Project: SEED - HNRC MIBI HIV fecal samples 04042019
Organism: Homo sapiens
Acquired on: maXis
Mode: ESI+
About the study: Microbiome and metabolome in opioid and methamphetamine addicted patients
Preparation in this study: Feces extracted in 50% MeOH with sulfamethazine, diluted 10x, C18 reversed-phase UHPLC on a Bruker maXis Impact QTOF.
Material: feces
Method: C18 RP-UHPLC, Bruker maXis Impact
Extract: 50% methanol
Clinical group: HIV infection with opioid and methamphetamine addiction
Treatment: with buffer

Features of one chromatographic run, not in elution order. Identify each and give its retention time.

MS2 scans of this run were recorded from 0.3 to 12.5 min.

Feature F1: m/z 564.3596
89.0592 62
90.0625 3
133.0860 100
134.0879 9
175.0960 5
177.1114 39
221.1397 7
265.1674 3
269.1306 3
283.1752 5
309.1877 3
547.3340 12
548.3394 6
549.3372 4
Neutral losses: H3N (ammonia) to 547.3340. [M+NH4]+ of C24H50O13. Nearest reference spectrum dodecaethylene glycol, OCCOCCOCCOCCOCCOCCOCCOCCOCCOCCOCCOCCO; the fit is partial, so an isomer is as likely. RT = 3.3 min

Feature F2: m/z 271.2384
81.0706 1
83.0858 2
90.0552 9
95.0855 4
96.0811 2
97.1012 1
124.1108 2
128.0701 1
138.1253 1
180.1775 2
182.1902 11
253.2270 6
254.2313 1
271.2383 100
Peaks explained: 253.2270 C15H29N2O+, 182.1902 C12H24N+, 95.0855 C7H11+, 90.0552 C3H8NO2+. Ion formula probably C15H31N2O2+. (p = 0.69). RT = 4.9 min

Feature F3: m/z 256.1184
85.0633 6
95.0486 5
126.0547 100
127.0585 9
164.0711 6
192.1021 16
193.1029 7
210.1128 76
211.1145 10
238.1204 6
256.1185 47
C12H18NO5+; most likely C12H17NO5 as [M+H]+. No structure assigned. Class: Carboxylic acids and derivatives. (p = 0.87). RT = 0.6 min

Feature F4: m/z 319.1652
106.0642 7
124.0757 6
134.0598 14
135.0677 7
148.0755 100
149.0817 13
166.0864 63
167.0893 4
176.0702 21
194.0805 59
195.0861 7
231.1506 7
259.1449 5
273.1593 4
C17H23N2O4+; most likely C17H22N2O4 as [M+H]+. No structure assigned. (p = 0.88). RT = 3.8 min

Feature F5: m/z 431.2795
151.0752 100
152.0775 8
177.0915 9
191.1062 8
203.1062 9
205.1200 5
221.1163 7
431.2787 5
Formula only (level 4): C26H38O5, [M+H]+. RT = 7.3 min

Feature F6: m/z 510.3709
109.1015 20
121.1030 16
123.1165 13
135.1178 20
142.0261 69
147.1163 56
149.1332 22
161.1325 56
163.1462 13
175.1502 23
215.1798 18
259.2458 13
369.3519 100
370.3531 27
C29H52NO4P, [M+H]+: C1CC2C(CC=C3CC(OP(=O)(O)OCCN)CCC32C)C2CCC(C(C)CCCC(C)C)C12C or an isomer (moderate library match). RT = 7.9 min

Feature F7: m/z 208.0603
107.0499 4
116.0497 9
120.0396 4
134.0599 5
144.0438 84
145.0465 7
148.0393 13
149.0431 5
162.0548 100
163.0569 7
C10H10NO4+; most likely C10H9NO4 as [M+H]+. No structure assigned. (p = 0.99). RT = 0.7 min.
Possible structures for C10H9NO4 [M+H]+ (probability): 0.14 2-(7-hydroxy-2-oxo-1,3-dihydroindol-3-yl)acetic acid, O=C(O)CC1C(=O)Nc2c(O)cccc21; 0.05 2-(6-hydroxy-2-oxo-1,3-dihydroindol-3-yl)acetic acid, O=C(O)CC1C(=O)Nc2cc(O)ccc21; 0.03 2-(5-hydroxy-2-oxo-1,3-dihydroindol-3-yl)acetic acid, O=C(O)CC1C(=O)Nc2ccc(O)cc21 (in silico); 0.78 not listed

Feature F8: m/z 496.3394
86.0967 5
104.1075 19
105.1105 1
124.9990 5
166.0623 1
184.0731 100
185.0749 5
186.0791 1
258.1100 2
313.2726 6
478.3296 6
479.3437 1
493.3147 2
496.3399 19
Fragment formulas: 478.3296 C24H49NO6P+, 184.0731 C5H15NO4P+, 104.1075 C5H14NO+. Fragments are those of a lysophosphatidylcholine. Mass fits LPC 16:0, C24H50NO7P, as [M+H]+. RT = 6.5 min

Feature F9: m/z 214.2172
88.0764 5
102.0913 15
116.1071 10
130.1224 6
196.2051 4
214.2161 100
C13H28NO+; most likely C13H27NO as [M+H]+. No structure assigned. Class: Fatty Acyls. (p = 0.99). RT = 6.4 min.
Possible structures for C13H27NO [M+H]+ (probability): 0.13 N-methyldodecanamide, CCCCCCCCCCCC(=O)NC; 0.06 Tridecanamide, CCCCCCCCCCCCC(N)=O; 0.81 not listed

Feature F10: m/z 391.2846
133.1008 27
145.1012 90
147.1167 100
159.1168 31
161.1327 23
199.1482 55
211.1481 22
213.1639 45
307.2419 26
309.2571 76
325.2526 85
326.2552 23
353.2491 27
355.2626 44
[M+H]+ of C24H38O4. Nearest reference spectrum 12-Ketolithocholic acid, CC(CCC(=O)O)C1CCC2C3CCC4CC(O)CCC4(C)C3CC(=O)C12C; the fit is partial, so an isomer is as likely. RT = 5.7 min

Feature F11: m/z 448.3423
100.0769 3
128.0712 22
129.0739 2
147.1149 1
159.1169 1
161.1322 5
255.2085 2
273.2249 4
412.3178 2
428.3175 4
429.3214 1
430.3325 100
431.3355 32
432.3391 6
Main product ions: 430.3325 C27H44NO3+, 161.1322 C12H17+, 128.0712 C6H10NO2+. Ion formula C27H46NO4+; adduct and structure open. Class: Steroids and steroid derivatives. (p = 1.00). RT = 4.2 min

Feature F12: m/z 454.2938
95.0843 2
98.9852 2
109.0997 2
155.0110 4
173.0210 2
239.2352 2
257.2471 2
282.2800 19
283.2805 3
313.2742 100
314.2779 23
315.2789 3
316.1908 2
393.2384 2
LPE 16:0, C21H44NO7P, [M+H]+; lysophosphatidylethanolamine by its class-specific fragments. RT = 6.4 min

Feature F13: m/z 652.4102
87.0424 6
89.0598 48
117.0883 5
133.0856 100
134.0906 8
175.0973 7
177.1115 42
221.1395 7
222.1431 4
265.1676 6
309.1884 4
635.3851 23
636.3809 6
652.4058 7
Losses: H3N (ammonia) to 635.3851. Level 3: C28H58O15 | [M+NH4]+ | HO-PEG14-OH or isomer | OCCOCCOCCOCCOCCOCCOCCOCCOCCOCCOCCOCCOCCOCCO. RT = 3.5 min

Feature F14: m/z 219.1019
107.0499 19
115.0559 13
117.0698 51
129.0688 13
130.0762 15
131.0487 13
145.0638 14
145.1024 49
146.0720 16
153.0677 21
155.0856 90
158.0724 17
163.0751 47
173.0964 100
Fragment formulas: 173.0964 C12H13O+, 155.0856 C12H11+. C13H15O3+; most likely C13H14O3 as [M+H]+. No structure assigned. (p = 0.99). RT = 4.0 min.
Possible structures for C13H14O3 [M+H]+ (probability): 0.13 2-(2-methyl-3-oxo-1,2-dihydroinden-5-yl)propanoic acid, CC1Cc2ccc(C(C)C(=O)O)cc2C1=O; 0.87 not listed

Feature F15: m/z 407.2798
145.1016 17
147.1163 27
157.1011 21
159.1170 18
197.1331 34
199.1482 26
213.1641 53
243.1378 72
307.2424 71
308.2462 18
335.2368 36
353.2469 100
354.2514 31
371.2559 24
C24H38O5, seen as [M+H]+. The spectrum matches 3-alpha-7-beta-12-keto, CC(CCC(=O)O)C1CCC2C3C(O)CC4CC(O)CCC4(C)C3CC(=O)C12C (MSI level 2). RT = 4.9 min

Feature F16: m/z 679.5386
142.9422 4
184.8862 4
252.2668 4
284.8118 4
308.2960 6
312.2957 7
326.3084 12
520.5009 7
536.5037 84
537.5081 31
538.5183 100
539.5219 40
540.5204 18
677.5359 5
[M+H]+ of PE-Cer 34:0;O3, C36H75N2O7P. (p = 0.97). RT = 9.4 min

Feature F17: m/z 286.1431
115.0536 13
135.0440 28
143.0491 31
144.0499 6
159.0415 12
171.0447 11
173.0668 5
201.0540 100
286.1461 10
Neutral formula C17H19NO3 ([M+H]+); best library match Piperine, SMILES O=C(C=CC=Cc1ccc2c(c1)OCO2)N1CCCCC1. RT = 5.5 min

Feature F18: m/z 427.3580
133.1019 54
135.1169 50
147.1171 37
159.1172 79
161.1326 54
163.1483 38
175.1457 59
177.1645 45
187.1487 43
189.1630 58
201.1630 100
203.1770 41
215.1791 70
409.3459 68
Ion formula C29H47O2+; adduct and structure open. (p = 1.00). RT = 8.1 min

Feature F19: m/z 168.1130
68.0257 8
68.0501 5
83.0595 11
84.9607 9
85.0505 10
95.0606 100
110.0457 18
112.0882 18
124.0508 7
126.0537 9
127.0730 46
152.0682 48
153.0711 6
C8H14N3O+; most likely C8H13N3O as [M+H]+. No structure assigned. (p = 0.95). RT = 0.3 min

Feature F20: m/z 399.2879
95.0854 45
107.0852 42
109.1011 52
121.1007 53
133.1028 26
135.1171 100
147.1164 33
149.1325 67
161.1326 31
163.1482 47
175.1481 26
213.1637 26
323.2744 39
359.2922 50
[M+Na]+, C24H40O3, CC(CCC(=O)O)C1CCC2C3CCC4CC(O)CCC4(C)C3CCC12C, Lithocholic acid [level 2]. RT = 6.9 min

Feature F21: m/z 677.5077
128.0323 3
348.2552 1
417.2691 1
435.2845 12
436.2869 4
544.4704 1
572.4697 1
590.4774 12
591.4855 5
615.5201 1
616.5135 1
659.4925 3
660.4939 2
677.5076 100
Fragment formulas: 572.4697 C36H62NO4+, 435.2845 C22H40N2NaO5+, 128.0323 C3H7NNaO3+. C37H70N2NaO7+; most likely C37H70N2O7 as [M+Na]+. No structure assigned. (p = 0.99). RT = 10.0 min.
Possible structures for C37H70N2O7 [M+Na]+ (probability): 0.48 CC(C)CCCCCCCCCCCC(=O)OC(CCCCCCCCCCCC(C)C)CC(=O)NCC(=O)NC(CO)C(=O)O; 0.07 NAGlySer 15:0/17:0, CCCCCCCCCCCCCCC(=O)OC(CCCCCCCC)CCCCCCCC(=O)NCC(=O)NC(CO)C(=O)O; 0.05 CCCC(C)CCCCCCCCCC(CC(=O)NCC(=O)NC(CO)C(=O)O)OC(=O)CCCCCCCCCCCC(C)C; 0.40 not listed

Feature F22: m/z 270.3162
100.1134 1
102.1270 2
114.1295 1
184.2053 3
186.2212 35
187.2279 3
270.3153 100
Peaks explained: 186.2212 C12H28N+, 184.2053 C12H26N+. Ion formula C18H40N+; adduct and structure open. (p = 1.00). RT = 6.0 min

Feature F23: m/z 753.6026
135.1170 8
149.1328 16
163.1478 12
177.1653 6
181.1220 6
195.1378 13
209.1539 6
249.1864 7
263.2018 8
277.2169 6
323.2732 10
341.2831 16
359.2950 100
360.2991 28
Assigned ions: 359.2950 C24H39O2+, 341.2831 C24H37O+. Ion formula C48H81O6+; adduct and structure open. (p = 1.00). RT = 6.9 min

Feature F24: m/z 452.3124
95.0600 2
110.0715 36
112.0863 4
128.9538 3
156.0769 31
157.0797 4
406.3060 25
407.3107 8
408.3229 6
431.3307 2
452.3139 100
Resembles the [M+H]+ spectrum of *NC(Cc1ncc[nH]1)C(=O)O with * = one 18:2 acyl chain (m/z 418.3064); the precursor differs by +H2O2. (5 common, 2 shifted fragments) Likely C24H41N3O5, observed as [M+H]+. Likely change: two hydroxyls across a double bond. Treat the relationship as a lead only. RT = 4.4 min

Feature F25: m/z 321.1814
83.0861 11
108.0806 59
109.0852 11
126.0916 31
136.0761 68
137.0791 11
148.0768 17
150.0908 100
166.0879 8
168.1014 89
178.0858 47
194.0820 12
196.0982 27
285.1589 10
Ion formula probably C17H25N2O4+. Another ion of the same compound would help confirm this. (p = 0.67). RT = 3.9 min

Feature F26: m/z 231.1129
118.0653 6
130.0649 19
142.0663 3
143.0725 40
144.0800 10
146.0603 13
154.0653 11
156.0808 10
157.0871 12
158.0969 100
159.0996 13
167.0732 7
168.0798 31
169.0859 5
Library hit: Tetrahydroharman-3-carboxylic acid; C13H14N2O2; [M+H]+; CC1NC(C(=O)O)Cc2c1[nH]c1ccccc21. RT = 1.7 min

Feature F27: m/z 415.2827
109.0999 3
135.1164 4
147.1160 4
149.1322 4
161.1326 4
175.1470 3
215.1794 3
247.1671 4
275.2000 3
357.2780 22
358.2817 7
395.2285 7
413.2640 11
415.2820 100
[M+Na]+ of C24H40O4: Deoxycholic acid, CC(CCC(=O)O)C1CCC2C3CCC4CC(O)CCC4(C)C3CC(O)C12C, or an isomer much like it. (p = 0.94). RT = 5.9 min.
Possible structures for C24H40O4 [M+Na]+ (probability): 0.45 Deoxycholic acid, CC(CCC(=O)O)C1CCC2C3CCC4CC(O)CCC4(C)C3CC(O)C12C; 0.06 CC(CCC(=O)O)C1CCC2C3CCC4CC(O)CCC4(C)C3C(O)CC12C; 0.05 ChenoDeoxyCholic acid, CC(CCC(=O)O)C1CCC2C3C(O)CC4CC(O)CCC4(C)C3CCC12C; 0.03 CC(CCC(=O)O)C1CC(O)C2C3CCC4CC(O)CCC4(C)C3CCC12C; 0.03 Avideoxycholic acid, CC(CCC(=O)O)C1C(O)CC2C3CCC4CC(O)CCC4(C)C3CCC21C; 0.38 not listed

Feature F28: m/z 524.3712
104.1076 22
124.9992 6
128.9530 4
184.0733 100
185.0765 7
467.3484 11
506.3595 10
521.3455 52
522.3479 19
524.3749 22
LPC 18:0, C26H54NO7P, [M+H]+; lysophosphatidylcholine by its class-specific fragments. RT = 7.2 min

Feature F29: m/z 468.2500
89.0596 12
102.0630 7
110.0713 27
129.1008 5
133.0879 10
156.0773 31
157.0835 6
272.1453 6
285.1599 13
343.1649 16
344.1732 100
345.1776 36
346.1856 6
Ion formula C26H34N3O5+; adduct and structure open. Possibly formed in the source. (p = 0.93). RT = 3.9 min

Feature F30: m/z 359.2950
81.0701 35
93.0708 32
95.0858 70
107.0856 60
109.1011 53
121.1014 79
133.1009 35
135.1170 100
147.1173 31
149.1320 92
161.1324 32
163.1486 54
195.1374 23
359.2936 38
Ion formula C24H39O2+; adduct and structure open. Class: Steroids and steroid derivatives. (p = 1.00). RT = 6.8 min

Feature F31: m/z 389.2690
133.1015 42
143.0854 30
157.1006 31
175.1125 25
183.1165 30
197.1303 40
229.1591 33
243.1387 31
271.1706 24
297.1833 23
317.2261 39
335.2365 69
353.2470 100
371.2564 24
Fragments: 353.2470 C24H33O2+, 335.2365 C24H31O+, 317.2261 C24H29+, 243.1387 C16H19O2+, 229.1591 C16H21O+, 133.1015 C10H13+. Ion formula C24H37O4+; adduct and structure open. (p = 1.00). RT = 4.8 min

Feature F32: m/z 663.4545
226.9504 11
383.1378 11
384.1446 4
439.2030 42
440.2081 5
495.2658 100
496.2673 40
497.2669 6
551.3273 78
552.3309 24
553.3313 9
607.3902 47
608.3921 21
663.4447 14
Tris(2,4-di-tert-butylphenyl)phosphate, C42H63O4P, [M+H]+, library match (level 2). SMILES CC(C)(C)c1ccc(OP(=O)(Oc2ccc(C(C)(C)C)cc2C(C)(C)C)Oc2ccc(C(C)(C)C)cc2C(C)(C)C)c(C(C)(C)C)c1. RT = 10.9 min
